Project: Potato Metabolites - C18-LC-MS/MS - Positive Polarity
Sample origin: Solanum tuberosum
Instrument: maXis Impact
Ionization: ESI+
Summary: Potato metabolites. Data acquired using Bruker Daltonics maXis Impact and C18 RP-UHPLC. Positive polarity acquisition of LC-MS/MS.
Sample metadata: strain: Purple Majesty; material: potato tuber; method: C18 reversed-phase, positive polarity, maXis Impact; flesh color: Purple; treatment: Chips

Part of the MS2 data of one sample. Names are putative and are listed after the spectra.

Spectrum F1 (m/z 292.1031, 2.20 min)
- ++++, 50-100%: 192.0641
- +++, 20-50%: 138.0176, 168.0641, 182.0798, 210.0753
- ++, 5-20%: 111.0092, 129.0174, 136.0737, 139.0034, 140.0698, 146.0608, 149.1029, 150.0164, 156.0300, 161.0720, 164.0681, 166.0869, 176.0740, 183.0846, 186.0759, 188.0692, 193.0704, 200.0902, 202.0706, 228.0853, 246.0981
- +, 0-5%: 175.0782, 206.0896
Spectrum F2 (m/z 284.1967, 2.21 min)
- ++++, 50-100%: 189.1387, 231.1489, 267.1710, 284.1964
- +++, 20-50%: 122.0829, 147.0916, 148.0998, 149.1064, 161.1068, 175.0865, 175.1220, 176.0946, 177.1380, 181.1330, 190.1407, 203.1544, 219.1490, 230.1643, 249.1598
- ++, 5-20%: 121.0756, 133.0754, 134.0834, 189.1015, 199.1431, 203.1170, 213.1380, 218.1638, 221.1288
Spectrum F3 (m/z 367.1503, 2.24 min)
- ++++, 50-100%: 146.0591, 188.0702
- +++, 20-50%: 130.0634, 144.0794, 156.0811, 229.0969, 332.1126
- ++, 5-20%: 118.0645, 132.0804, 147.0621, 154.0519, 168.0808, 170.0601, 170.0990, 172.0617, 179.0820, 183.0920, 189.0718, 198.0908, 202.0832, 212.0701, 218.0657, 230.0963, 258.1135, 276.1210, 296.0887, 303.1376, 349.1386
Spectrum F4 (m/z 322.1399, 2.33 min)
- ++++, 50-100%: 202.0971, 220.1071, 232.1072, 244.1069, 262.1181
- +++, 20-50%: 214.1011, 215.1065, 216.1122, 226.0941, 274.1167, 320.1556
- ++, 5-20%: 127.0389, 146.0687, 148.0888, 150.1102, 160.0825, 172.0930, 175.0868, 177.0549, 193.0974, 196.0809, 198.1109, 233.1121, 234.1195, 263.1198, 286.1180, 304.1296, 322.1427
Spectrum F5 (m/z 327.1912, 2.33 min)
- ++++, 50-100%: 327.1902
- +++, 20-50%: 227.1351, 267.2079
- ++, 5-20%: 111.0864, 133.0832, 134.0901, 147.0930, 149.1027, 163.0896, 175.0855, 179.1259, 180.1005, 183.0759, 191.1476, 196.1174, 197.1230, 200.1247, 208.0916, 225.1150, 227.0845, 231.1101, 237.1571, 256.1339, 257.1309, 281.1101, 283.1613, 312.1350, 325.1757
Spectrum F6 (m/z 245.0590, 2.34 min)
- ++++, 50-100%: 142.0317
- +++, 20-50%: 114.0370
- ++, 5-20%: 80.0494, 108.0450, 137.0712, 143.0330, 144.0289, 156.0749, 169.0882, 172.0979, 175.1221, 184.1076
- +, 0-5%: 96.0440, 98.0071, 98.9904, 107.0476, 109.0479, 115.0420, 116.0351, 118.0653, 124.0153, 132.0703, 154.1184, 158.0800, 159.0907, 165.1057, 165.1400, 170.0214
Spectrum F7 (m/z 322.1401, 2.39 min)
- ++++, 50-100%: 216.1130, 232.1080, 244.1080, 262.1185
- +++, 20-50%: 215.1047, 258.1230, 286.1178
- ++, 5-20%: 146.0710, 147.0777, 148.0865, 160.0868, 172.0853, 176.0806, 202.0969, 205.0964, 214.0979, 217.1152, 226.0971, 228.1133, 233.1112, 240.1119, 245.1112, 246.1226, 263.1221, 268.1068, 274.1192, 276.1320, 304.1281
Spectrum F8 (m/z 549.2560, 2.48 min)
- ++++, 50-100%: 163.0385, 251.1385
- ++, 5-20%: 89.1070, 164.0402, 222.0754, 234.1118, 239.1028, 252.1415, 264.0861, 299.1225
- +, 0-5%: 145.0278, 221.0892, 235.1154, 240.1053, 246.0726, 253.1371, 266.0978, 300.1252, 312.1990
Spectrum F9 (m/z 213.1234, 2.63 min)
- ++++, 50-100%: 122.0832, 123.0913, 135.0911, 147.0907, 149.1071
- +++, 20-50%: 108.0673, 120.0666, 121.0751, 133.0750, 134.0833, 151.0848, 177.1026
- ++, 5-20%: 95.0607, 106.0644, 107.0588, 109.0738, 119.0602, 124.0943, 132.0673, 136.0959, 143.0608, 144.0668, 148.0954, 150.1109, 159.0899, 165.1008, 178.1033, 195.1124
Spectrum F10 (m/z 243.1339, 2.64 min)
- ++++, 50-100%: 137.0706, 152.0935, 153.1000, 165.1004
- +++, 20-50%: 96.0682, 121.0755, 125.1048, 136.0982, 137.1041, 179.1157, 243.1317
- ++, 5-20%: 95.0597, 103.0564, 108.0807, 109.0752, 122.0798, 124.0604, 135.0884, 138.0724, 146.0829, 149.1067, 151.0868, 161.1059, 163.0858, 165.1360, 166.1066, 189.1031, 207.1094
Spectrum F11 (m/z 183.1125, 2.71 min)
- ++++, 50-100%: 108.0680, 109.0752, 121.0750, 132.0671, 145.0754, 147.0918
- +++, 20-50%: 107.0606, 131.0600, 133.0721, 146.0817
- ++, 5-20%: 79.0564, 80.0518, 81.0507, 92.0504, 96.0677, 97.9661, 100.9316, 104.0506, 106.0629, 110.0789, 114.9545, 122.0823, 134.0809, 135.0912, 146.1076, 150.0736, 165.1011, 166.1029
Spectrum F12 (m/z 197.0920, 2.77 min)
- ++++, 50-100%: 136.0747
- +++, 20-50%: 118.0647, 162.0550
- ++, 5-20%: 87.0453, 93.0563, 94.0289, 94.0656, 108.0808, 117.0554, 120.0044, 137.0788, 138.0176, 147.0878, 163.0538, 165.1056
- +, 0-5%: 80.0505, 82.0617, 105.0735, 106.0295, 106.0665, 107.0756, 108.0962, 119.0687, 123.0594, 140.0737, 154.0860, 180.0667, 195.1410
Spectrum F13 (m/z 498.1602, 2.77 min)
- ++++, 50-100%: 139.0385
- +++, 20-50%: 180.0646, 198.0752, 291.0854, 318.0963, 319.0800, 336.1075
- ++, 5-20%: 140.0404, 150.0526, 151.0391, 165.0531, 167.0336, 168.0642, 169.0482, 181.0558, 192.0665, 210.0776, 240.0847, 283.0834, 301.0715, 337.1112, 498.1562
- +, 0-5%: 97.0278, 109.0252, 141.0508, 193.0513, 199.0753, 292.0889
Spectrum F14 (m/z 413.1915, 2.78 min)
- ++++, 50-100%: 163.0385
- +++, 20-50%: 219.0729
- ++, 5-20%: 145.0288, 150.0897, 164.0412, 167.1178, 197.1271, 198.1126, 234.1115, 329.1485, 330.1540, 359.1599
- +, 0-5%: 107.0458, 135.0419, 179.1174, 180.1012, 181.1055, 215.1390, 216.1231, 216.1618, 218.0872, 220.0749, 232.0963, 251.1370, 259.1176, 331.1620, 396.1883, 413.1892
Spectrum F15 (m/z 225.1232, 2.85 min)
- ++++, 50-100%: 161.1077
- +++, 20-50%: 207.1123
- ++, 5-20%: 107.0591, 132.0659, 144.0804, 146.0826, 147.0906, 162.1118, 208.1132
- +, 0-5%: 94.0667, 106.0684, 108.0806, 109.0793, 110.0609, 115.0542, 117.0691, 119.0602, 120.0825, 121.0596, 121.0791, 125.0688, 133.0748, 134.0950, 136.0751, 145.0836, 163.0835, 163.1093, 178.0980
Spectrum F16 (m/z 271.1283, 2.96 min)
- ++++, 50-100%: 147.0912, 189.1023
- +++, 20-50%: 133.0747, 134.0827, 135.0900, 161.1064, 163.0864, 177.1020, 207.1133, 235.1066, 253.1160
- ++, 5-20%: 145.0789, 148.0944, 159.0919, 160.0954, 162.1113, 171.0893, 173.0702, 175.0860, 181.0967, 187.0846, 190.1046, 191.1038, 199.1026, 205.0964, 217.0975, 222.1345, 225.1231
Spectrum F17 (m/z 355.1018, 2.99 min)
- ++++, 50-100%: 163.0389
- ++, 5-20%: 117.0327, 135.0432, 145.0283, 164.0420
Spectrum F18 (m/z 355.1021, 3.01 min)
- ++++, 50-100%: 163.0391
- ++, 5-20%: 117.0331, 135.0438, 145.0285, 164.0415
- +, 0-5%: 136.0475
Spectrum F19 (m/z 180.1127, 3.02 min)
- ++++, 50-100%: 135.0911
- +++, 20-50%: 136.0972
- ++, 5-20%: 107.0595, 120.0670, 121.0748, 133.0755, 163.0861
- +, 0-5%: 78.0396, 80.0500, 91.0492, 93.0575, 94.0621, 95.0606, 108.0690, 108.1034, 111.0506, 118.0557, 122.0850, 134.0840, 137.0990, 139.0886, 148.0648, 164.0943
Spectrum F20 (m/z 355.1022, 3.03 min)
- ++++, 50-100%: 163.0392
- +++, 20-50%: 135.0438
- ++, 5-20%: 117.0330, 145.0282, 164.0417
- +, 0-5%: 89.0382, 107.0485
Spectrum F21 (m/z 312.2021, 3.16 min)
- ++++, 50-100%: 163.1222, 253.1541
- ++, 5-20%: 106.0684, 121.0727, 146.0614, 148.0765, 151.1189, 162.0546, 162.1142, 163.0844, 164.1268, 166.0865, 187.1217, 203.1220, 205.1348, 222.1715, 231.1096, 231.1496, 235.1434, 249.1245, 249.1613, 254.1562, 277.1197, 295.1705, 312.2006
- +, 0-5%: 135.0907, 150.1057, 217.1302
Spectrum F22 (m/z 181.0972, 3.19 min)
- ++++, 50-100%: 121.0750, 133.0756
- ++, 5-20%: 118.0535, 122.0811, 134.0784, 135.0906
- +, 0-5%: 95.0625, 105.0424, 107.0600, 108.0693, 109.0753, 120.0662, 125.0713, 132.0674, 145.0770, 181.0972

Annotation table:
F1 (292.1031): Ion C11H18NO8+, likely [M+H]+ of C11H17NO8; structure open. Class: Carboxylic acids and derivatives.
Structure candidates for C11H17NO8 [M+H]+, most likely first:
CC(C)C(NC(=O)CC(O)(CC(=O)O)C(=O)O)C(=O)O (in silico) 10%
CC(C)C(NC(=O)C(O)(CC(=O)O)CC(=O)O)C(=O)O (in silico) 8%
something else 82%
Fragment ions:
129.0174 C5H5O4+
138.0176 C6H4NO3+
140.0698 C7H10NO2+
146.0608 C9H8NO+
156.0300 C6H6NO4+
166.0869 C9H12NO2+
168.0641 C8H10NO3+
182.0798 C9H12NO3+
186.0759 C8H12NO4+
192.0641 C10H10NO3+
200.0902 C9H14NO4+ loss of C2H4O4
202.0706 C8H12NO5+ loss of C3H6O3
210.0753 C10H12NO4+ loss of CH6O4
228.0853 C10H14NO5+ loss of CH2O2 + H2O
246.0981 C10H16NO6+ loss of CH2O2
F2 (284.1967): Ion C14H26N3O3+, likely [M+H]+ of C14H25N3O3; structure open.
Fragment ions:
121.0756 C7H9N2+
122.0829 C7H10N2+•
133.0754 C8H9N2+
134.0834 C8H10N2+•
147.0916 C9H11N2+
148.0998 C9H12N2+•
149.1064 C9H13N2+
175.1220 C11H15N2+
177.1380 C11H17N2+
181.1330 C10H17N2O+
189.1015 C11H13N2O+ loss of C3H13NO2
189.1387 C12H17N2+ loss of C2H9NO3
199.1431 C10H19N2O2+ loss of C4H7NO
203.1170 C12H15N2O+ loss of C2H11NO2
203.1544 C13H19N2+ loss of CH7NO3
213.1380 C14H17N2+ loss of H9NO3
218.1638 C13H20N3+ loss of CH6O3
219.1490 C13H19N2O+ loss of CH7NO2
221.1288 C12H17N2O2+ loss of C2H9NO
230.1643 C14H20N3+ loss of 3 H2O
231.1489 C14H19N2O+ loss of 2 H2O + NH3
249.1598 C14H21N2O2+ loss of H2O + NH3
267.1710 C14H23N2O3+ loss of NH3
284.1964 C14H26N3O3+ (precursor)
F3 (367.1503): [M+H]+ of C17H22N2O7. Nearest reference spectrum 1-beta-D-Glucopyranosyl-L-tryptophan, c12ccccc1c(CC(N)C(=O)O)cn2C1OC(CO)C(O)C(O)C1O; the fit is partial, so an isomer is as likely.
Fragment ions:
118.0645 C8H8N+
132.0804 C9H10N+
144.0794 C10H10N+
146.0591 C9H8NO+
156.0811 C11H10N+
168.0808 C12H10N+
170.0601 C11H8NO+
172.0617 C10H8N2O+•
183.0920 C12H11N2+
188.0702 C11H10NO2+
198.0908 C13H12NO+
218.0657 C8H12NO6+
229.0969 C13H13N2O2+
258.1135 C15H16NO3+
276.1210 C15H18NO4+ loss of C2H5NO3
332.1126 C17H18NO6+ loss of H2O + NH3
F4 (322.1399): Ion C15H20N3O5+, likely [M+H]+ of C15H19N3O5; structure open.
Fragment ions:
127.0389 C6H7O3+
148.0888 C10H12O+•
175.0868 C10H11N2O+
177.0549 C10H9O3+
193.0974 C10H13N2O2+
198.1109 C10H16NO3+
202.0971 C11H12N3O+
215.1065 C14H15O2+
216.1122 C12H14N3O+
220.1071 C11H14N3O2+
226.0941 C10H14N2O4+•
232.1072 C12H14N3O2+ loss of C3H6O3
244.1069 C13H14N3O2+ loss of C2H6O3
262.1181 C13H16N3O3+ loss of C2H4O2
274.1167 C14H16N3O3+ loss of CH4O2
286.1180 C15H16N3O3+ loss of 2 H2O
304.1296 C15H18N3O4+ loss of H2O
322.1427 C15H20N3O5+ (precursor)
F5 (327.1912): No annotation.
F6 (245.0590): Ion C9H13N2O4S+, likely [M+H]+ of C9H12N2O4S; structure open.
Fragment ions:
80.0494 C5H6N+
96.0440 C5H6NO+
98.9904 C4H3OS+
108.0450 C6H6NO+
114.0370 C5H8NS+
137.0712 C7H9N2O+
142.0317 C6H8NOS+
144.0289 C5H6NO4+
F7 (322.1401): Ion C15H20N3O5+, likely [M+H]+ of C15H19N3O5; structure open.
Fragment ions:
146.0710 C8H8N3+
148.0865 C8H10N3+
160.0868 C9H10N3+
172.0853 C10H10N3+
176.0806 C9H10N3O+
202.0969 C11H12N3O+
205.0964 C11H13N2O2+
214.0979 C12H12N3O+
216.1130 C12H14N3O+
226.0971 C13H12N3O+ loss of C2H8O4
228.1133 C13H14N3O+ loss of C2H6O4
232.1080 C12H14N3O2+ loss of C3H6O3
240.1119 C14H14N3O+ loss of CH6O4
244.1080 C13H14N3O2+ loss of C2H6O3
246.1226 C13H16N3O2+ loss of C2H4O3
258.1230 C14H16N3O2+ loss of CH2O2 + H2O
262.1185 C13H16N3O3+ loss of C2H4O2
268.1068 C15H14N3O2+ loss of 3 H2O
274.1192 C14H16N3O3+ loss of CH4O2
276.1320 C14H18N3O3+ loss of CH2O2
286.1178 C15H16N3O3+ loss of 2 H2O
304.1281 C15H18N3O4+ loss of H2O
F8 (549.2560): Ion C26H37N4O9+, likely [M+H]+ of C26H36N4O9; structure open.
Fragment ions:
89.1070 C4H13N2+
163.0385 C9H7O3+
222.0754 C11H12NO4+
234.1118 C13H16NO3+
239.1028 C11H15N2O4+
246.0726 C8H12N3O6+
251.1385 C13H19N2O3+
264.0861 C13H14NO5+
299.1225 C13H19N2O6+
F9 (213.1234): Ion C10H17N2O3+, likely [M+H]+ of C10H16N2O3; structure open.
Structure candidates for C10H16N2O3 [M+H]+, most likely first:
4-(5,6-dimethylpyrazin-2-yl)butane-1,2,3-triol, Cc1ncc(CC(O)C(O)CO)nc1C 13%
Cc1cnc(C)c(CC(O)C(O)CO)n1 (in silico) 6%
Cc1cnc(CC(O)C(O)CO)c(C)n1 (in silico) 3%
something else 78%
Fragment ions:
95.0607 C5H7N2+
106.0644 C7H8N+
108.0673 C6H8N2+•
119.0602 C7H7N2+ loss of C3H10O3
121.0751 C7H9N2+ loss of C3H8O3
122.0832 C7H10N2+•
123.0913 C7H11N2+ loss of C3H6O3
132.0673 C8H8N2+•
133.0750 C8H9N2+ loss of C2H8O3
134.0833 C8H10N2+•
135.0911 C8H11N2+ loss of C2H6O3
143.0608 C9H7N2+ loss of CH10O3
147.0907 C9H11N2+ loss of CH6O3
149.1071 C9H13N2+ loss of CH2O2 + H2O
165.1008 C9H13N2O+ loss of CH4O2
177.1026 C10H13N2O+ loss of 2 H2O
195.1124 C10H15N2O2+ loss of H2O
F10 (243.1339): Ion C11H19N2O4+, likely [M+H]+ of C11H18N2O4; structure open. Class: Diazines.
Fragment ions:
95.0597 C5H7N2+
108.0807 C7H10N+
109.0752 C6H9N2+
121.0755 C7H9N2+
124.0604 C3H10NO4+
136.0982 C8H12N2+•
137.0706 C7H9N2O+
146.0829 C9H10N2+•
149.1067 C9H13N2+ loss of C2H6O4
151.0868 C8H11N2O+ loss of C3H8O3
152.0935 C8H12N2O+•
161.1059 C10H13N2+ loss of CH6O4
163.0858 C9H11N2O+ loss of C2H8O3
189.1031 C11H13N2O+ loss of 3 H2O
243.1317 C11H19N2O4+ (precursor)
F11 (183.1125): Ion C9H15N2O2+, likely [M+H]+ of C9H14N2O2; structure open.
Fragment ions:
92.0504 C6H6N+ loss of C3H9NO2
107.0606 C6H7N2+ loss of C3H8O2
108.0680 C6H8N2+•
109.0752 C6H9N2+ loss of C3H6O2
121.0750 C7H9N2+ loss of C2H6O2
131.0600 C8H7N2+ loss of CH8O2
132.0671 C8H8N2+•
135.0912 C8H11N2+ loss of CH4O2
147.0918 C9H11N2+ loss of 2 H2O
165.1011 C9H13N2O+ loss of H2O
F12 (197.0920): The ion is C9H13N2O3+.
Fragment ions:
94.0289 C5H4NO+
94.0656 C6H8N+
108.0808 C7H10N+ loss of C2H3NO3
117.0554 C5H9O3+ loss of C4H4N2
118.0647 C8H8N+ loss of CH5NO3
136.0747 C8H10NO+ loss of CH3NO2
138.0176 C6H4NO3+ loss of C3H9N
154.0860 C8H12NO2+ loss of HNCO
162.0550 C9H8NO2+ loss of H2O + NH3
F13 (498.1602): Ion C22H28NO12+, likely [M+H]+ of C22H27NO12; structure open. Class: Flavonoids.
Fragment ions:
139.0385 C7H7O3+
151.0391 C8H7O3+
165.0531 C9H9O3+
167.0336 C8H7O4+
168.0642 C8H10NO3+
169.0482 C8H9O4+
180.0646 C9H10NO3+
192.0665 C10H10NO3+
198.0752 C9H12NO4+
199.0753 C13H11O2+
240.0847 C11H14NO5+
291.0854 C15H15O6+
301.0715 C16H13O6+
318.0963 C16H16NO6+
319.0800 C16H15O7+
336.1075 C16H18NO7+
498.1562 C22H28NO12+ (precursor)
F14 (413.1915): Ion C19H29N2O8+, likely [M+H]+ of C19H28N2O8; structure open. Class: Cinnamic acids and derivatives.
Structure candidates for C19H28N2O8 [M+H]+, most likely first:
O=C(C=Cc1ccc(O)c(O)c1)NCCCCNCC(=O)C(O)C(O)C(O)CO (in silico) 18%
something else 82%
Fragment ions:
145.0288 C9H5O2+
163.0385 C9H7O3+
167.1178 C9H15N2O+
197.1271 C10H17N2O2+
198.1126 C10H16NO3+
234.1115 C13H16NO3+
329.1485 C18H21N2O4+ loss of CH8O4
359.1599 C19H23N2O5+ loss of 3 H2O
413.1892 C19H29N2O8+ (precursor)
F15 (225.1232): Ion C11H17N2O3+, likely [M+H]+ of C11H16N2O3; structure open.
Fragment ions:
107.0591 C6H7N2+
119.0602 C7H7N2+
132.0659 C5H10NO3+ loss of C6H7N
144.0804 C10H10N+ loss of CH7NO3
147.0906 C9H11N2+ loss of C2H6O3
161.1077 C10H13N2+ loss of CH2O2 + H2O
207.1123 C11H15N2O2+ loss of H2O
F16 (271.1283): Ion C12H19N2O5+, likely [M+H]+ of C12H18N2O5; structure open.
Fragment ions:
133.0747 C8H9N2+
134.0827 C8H10N2+•
147.0912 C9H11N2+
159.0919 C10H11N2+
160.0954 C7H14NO3+
161.1064 C10H13N2+
163.0864 C9H11N2O+
173.0702 C10H9N2O+ loss of C2H10O4
175.0860 C10H11N2O+ loss of C2H8O4
177.1020 C10H13N2O+ loss of C2H6O4
181.0967 C9H13N2O2+ loss of C3H6O3
189.1023 C11H13N2O+ loss of CH6O4
205.0964 C11H13N2O2+ loss of CH6O3
207.1133 C11H15N2O2+ loss of CH2O2 + H2O
217.0975 C12H13N2O2+ loss of 3 H2O
225.1231 C11H17N2O3+ loss of CH2O2
235.1066 C12H15N2O3+ loss of 2 H2O
253.1160 C12H17N2O4+ loss of H2O
F17 (355.1018): C16H18O9, seen as [M+H]+. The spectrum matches Chlorogenic Acid, O=C(C=Cc1ccc(O)c(O)c1)OC1CC(O)(C(=O)O)CC(O)C1O (MSI level 2). The isomer Cryptochlorogenic acid (O=C(C=Cc1ccc(O)c(O)c1)OC1C(O)CC(O)(C(=O)O)CC1O) fits about as well.
Fragment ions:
117.0327 C8H5O+
135.0432 C8H7O2+
145.0283 C9H5O2+
163.0389 C9H7O3+
F18 (355.1021): C16H18O9, seen as [M+H]+. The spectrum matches Chlorogenic Acid, O=C(C=Cc1ccc(O)c(O)c1)OC1CC(O)(C(=O)O)CC(O)C1O (MSI level 2). Alternative with the same formula: Cryptochlorogenic acid (O=C(C=Cc1ccc(O)c(O)c1)OC1C(O)CC(O)(C(=O)O)CC1O).
Fragment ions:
117.0331 C8H5O+
135.0438 C8H7O2+
145.0285 C9H5O2+
163.0391 C9H7O3+
F19 (180.1127): Ion C9H14N3O+, likely [M+H]+ of C9H13N3O; structure open.
Fragment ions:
80.0500 C5H6N+
107.0595 C6H7N2+ loss of C3H7NO
121.0748 C7H9N2+ loss of C2H5NO
133.0755 C8H9N2+ loss of CH5NO
135.0911 C8H11N2+ loss of CH3NO
163.0861 C9H11N2O+ loss of NH3
F20 (355.1022): Putatively Chlorogenic Acid (C16H18O9, [M+H]+): O=C(C=Cc1ccc(O)c(O)c1)OC1CC(O)(C(=O)O)CC(O)C1O The spectrum does not separate it from Cryptochlorogenic acid (O=C(C=Cc1ccc(O)c(O)c1)OC1C(O)CC(O)(C(=O)O)CC1O).
Fragment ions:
89.0382 C7H5+
107.0485 C7H7O+
117.0330 C8H5O+
135.0438 C8H7O2+
145.0282 C9H5O2+
163.0392 C9H7O3+
F21 (312.2021): Unassigned.
F22 (181.0972): The ion is C9H13N2O2+.
Fragment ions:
107.0600 C6H7N2+ loss of C3H6O2
121.0750 C7H9N2+ loss of C2H4O2
133.0756 C8H9N2+ loss of CH4O2
135.0906 C8H11N2+ loss of CH2O2
181.0972 C9H13N2O2+ (precursor)
